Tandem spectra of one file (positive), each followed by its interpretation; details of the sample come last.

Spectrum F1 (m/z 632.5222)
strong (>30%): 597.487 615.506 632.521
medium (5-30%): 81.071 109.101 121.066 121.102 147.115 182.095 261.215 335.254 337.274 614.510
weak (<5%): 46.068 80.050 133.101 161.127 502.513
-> Main product ions: 614.510 C39H68NO4+, 597.487 C39H65O4+, 337.274 C21H37O3+, 81.071 C6H9+. Ion C39H70NO5+, likely [M+NH4]+ of C39H66O5; structure open. Likely class: Glycerolipids. (p = 0.95). Elutes at 638 s.

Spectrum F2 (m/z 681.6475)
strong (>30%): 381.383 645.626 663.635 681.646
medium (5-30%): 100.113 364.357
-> Fragment formulas: 663.635 C42H83N2O3+, 645.626 C42H81N2O2+, 381.383 C24H49N2O+, 364.357 C24H46NO+, 100.113 C6H14N+. Composition C42H85N2O4+; not identified further. (p = 0.98). Elutes at 634 s.

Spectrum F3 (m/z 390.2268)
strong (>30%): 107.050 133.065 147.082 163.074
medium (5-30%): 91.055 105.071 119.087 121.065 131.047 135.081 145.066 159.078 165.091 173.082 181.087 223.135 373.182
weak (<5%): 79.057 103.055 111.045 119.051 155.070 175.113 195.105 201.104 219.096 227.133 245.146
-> Main product ions: 147.082 C10H11O+, 133.065 C9H9O+, 107.050 C7H7O+. Composition C22H32NO5+; not identified further. (p = 0.99). Elutes at 635 s.

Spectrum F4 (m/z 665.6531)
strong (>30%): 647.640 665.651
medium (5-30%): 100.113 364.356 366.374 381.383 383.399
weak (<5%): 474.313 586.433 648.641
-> Composition C42H85N2O3+; not identified further. Likely class: Fatty Acyls. (p = 1.00). Elutes at 628 s.

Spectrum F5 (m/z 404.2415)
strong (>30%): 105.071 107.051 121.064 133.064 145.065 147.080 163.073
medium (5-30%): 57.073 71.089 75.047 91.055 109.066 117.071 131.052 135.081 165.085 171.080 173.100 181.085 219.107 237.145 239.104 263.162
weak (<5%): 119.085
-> Assigned ions: 147.080 C10H11O+, 145.065 C10H9O+, 133.064 C9H9O+, 121.064 C8H9O+, 107.051 C7H7O+, 105.071 C8H9+. Composition C23H34NO5+; not identified further. (p = 0.98). Elutes at 634 s.

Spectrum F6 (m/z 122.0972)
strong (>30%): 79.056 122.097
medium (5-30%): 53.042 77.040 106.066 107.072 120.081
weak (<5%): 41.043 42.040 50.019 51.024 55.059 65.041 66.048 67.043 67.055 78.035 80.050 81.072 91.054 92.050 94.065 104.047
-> Main product ions: 106.066 C7H8N+, 92.050 C6H6N+, 80.050 C5H6N+, 79.056 C6H7+, 78.035 C5H4N+, 77.040 C6H5+. Ion C8H12N+, likely [M+H]+ of C8H11N; structure open. Likely class: Pyridines and derivatives. (p = 0.99). Elutes at 638 s.
Possible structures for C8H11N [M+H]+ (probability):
2,4,6-Trimethylpyridine, Cc1cc(C)nc(C)c1 (15%)
2,3,6-trimethylpyridine, Cc1ccc(C)c(C)n1 (6%)
2,3,5-Trimethylpyridine, Cc1cnc(C)c(C)c1 (4%)
something else (75%)

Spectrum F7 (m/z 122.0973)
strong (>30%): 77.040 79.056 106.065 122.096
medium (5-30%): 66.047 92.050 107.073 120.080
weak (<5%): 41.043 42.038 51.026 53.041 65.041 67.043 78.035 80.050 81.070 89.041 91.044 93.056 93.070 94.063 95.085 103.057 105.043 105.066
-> Peaks explained: 106.065 C7H8N+, 79.056 C6H7+, 77.040 C6H5+. Ion C8H12N+, likely [M+H]+ of C8H11N; structure open. Likely class: Pyridines and derivatives. (p = 0.99). Elutes at 640 s.
Possible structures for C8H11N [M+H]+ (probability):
2,4,6-Trimethylpyridine, Cc1cc(C)nc(C)c1 (15%)
2,3,6-trimethylpyridine, Cc1ccc(C)c(C)n1 (6%)
2,3,5-Trimethylpyridine, Cc1cnc(C)c(C)c1 (4%)
something else (75%)

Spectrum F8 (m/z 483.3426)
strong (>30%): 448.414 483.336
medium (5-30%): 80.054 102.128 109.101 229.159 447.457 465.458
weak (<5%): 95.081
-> Unassigned. Elutes at 609 s.

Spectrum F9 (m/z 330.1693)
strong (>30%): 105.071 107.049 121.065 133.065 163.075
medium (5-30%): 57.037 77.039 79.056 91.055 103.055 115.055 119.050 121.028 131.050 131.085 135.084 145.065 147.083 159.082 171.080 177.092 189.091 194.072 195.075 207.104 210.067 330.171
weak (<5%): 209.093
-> Marker ions: 107.049 hydroxybenzyl. Tentative: 2,2`-{Methylenebis[(4,1-phenylene)oxymethylene]}bis(oxirane) (C19H20O4, [M+NH4]+), O(CC1CO1)c1ccc(Cc2ccc(OCC3CO3)cc2)cc1, or a close isomer. Elutes at 636 s.

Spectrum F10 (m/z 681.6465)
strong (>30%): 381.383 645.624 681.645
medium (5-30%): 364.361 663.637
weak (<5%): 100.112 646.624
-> Peaks explained: 663.637 C42H83N2O3+, 645.624 C42H81N2O2+, 381.383 C24H49N2O+, 364.361 C24H46NO+. Ion C42H85N2O4+, likely [M+H]+ of C42H84N2O4; structure open. Likely class: Fatty Acyls. (p = 0.98). Elutes at 639 s.
Possible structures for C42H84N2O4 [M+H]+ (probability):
CCCCCCC(O)CCCCCCCCCCC(=O)NCCCCCCNC(=O)CCCCCCCCCCC(O)CCCCCC (30%)
CCCCCCCCC(O)CCCCCCCCC(=O)NCCCCCCNC(=O)CCCCCCCCC(O)CCCCCCCC (5%)
something else (65%)

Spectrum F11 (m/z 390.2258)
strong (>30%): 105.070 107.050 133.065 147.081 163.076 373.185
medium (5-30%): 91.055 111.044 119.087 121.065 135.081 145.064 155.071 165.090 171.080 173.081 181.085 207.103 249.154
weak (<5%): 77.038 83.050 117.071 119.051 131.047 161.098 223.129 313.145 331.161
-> Peaks explained: 163.076 C10H11O2+, 133.065 C9H9O+, 107.050 C7H7O+. Composition C22H32NO5+; not identified further. (p = 0.99). Elutes at 640 s.

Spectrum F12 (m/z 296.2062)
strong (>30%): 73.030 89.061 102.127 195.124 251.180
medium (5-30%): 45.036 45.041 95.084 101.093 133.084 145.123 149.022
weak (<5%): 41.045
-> Assigned ions: 195.124 C8H19O5+, 145.123 C8H17O2+, 89.061 C4H9O2+, 73.030 C3H5O2+. Composition C13H30NO6+; not identified further. (p = 0.93). Elutes at 639 s.

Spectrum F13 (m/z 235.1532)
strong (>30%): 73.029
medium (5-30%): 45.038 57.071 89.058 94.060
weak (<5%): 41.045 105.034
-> Ion C11H23O5+, likely [M+H]+ of C11H22O5; structure open. (p = 0.99). Elutes at 633 s.
Possible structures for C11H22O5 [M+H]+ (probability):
2-[2-(2-butoxyethoxy)ethoxy]ethyl formate, CCCCOCCOCCOCCOC=O (23%)
something else (77%)

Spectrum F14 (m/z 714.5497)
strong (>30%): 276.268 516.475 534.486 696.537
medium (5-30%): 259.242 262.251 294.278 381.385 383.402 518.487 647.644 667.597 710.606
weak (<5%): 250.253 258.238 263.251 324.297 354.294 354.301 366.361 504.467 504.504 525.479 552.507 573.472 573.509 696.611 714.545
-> Fragment formulas: 696.537 C40H74NO8+, 534.486 C34H64NO3+, 516.475 C34H62NO2+, 276.268 C19H34N+, 262.251 C18H32N+, 259.242 C19H31+. Ion C40H76NO9+, likely [M+H]+ of C40H75NO9; structure open. Likely class: Sphingolipids. (p = 0.97). Elutes at 628 s.

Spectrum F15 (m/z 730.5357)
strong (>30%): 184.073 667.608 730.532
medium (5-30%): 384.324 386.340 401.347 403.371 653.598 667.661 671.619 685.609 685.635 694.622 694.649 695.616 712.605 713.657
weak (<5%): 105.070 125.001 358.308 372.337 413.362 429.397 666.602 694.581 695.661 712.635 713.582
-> Peaks explained: 184.073 C5H15NO4P+, 125.001 C2H6O4P+. [M+H]+ of PC 32:2, C40H76NO8P (rule-based lipid annotation). Elutes at 618 s.

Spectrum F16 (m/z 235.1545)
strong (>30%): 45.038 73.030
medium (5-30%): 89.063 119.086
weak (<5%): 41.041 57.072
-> Fragment formulas: 119.086 C9H11+, 73.030 C3H5O2+. Ion C11H23O5+, likely [M+H]+ of C11H22O5; structure open. Likely class: Carboxylic acids and derivatives. (p = 0.99). Elutes at 637 s.
Possible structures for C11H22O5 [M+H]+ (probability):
2-[2-(2-butoxyethoxy)ethoxy]ethyl formate, CCCCOCCOCCOCCOC=O (23%)
something else (77%)

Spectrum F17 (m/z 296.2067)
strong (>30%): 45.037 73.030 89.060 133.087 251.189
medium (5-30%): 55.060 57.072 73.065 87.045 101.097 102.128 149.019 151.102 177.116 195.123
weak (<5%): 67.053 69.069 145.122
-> Main product ions: 89.060 C4H9O2+, 73.030 C3H5O2+. Ion C13H30NO6+, likely [M+NH4]+ of C13H26O6; structure open. (p = 0.92). Elutes at 634 s.
Possible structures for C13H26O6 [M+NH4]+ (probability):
CCCCOCCOCCOCCOCCOC=O (in silico) (22%)
something else (78%)

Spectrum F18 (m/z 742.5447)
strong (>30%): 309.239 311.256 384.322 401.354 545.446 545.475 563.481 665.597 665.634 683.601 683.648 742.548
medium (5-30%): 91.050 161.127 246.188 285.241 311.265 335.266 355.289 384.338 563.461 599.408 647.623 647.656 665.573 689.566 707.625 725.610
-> Main product ions: 563.481 C39H63O2+, 545.446 C31H61O7+, 311.256 C19H35O3+, 285.241 C17H33O3+, 246.188 C16H24NO+. Level 4: C41H76NO10+. Elutes at 615 s.

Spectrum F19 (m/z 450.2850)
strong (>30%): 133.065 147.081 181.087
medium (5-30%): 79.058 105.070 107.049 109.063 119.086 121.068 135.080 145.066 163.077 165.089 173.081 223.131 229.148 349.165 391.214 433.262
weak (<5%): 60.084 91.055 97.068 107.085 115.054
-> Fragment formulas: 147.081 C10H11O+, 133.065 C9H9O+. Ion C25H40NO6+, likely [M+NH4]+ of C25H36O6; structure open. Likely class: Benzene and substituted derivatives. (p = 0.99). Elutes at 637 s.

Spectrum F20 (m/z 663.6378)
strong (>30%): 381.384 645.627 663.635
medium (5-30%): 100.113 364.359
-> Assigned ions: 645.627 C42H81N2O2+, 381.384 C24H49N2O+, 364.359 C24H46NO+, 100.113 C6H14N+. Ion formula probably C42H83N2O3+. Likely class: Fatty Acyls. (p = 0.76). Elutes at 609 s.

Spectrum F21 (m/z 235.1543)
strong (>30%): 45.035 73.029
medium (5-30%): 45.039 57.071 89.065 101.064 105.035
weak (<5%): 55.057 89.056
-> Fragment formulas: 73.029 C3H5O2+, 45.035 C2H5O+. Ion C11H23O5+, likely [M+H]+ of C11H22O5; structure open. (p = 0.97). Elutes at 635 s.
Possible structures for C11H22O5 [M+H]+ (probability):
2-[2-(2-butoxyethoxy)ethoxy]ethyl formate, CCCCOCCOCCOCCOC=O (23%)
something else (77%)

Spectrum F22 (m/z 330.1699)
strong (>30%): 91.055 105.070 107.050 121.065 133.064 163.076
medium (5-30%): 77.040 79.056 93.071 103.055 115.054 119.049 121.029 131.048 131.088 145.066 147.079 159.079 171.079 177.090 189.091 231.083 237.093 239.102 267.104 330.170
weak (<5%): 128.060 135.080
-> Level 3: C19H20O4 | [M+NH4]+ | 2,2`-{Methylenebis[(4,1-phenylene)oxymethylene]}bis(oxirane) or isomer | c1cc(OCC2CO2)ccc1Cc1ccc(OCC2CO2)cc1. Elutes at 634 s.

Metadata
Source given for the study: unidentified soil organisms
MS platform: TripleTOF 5600
Method: positive mode, TripleTOF 5600
Material: soil
Study: Nitrogen deposition soil samples
Repository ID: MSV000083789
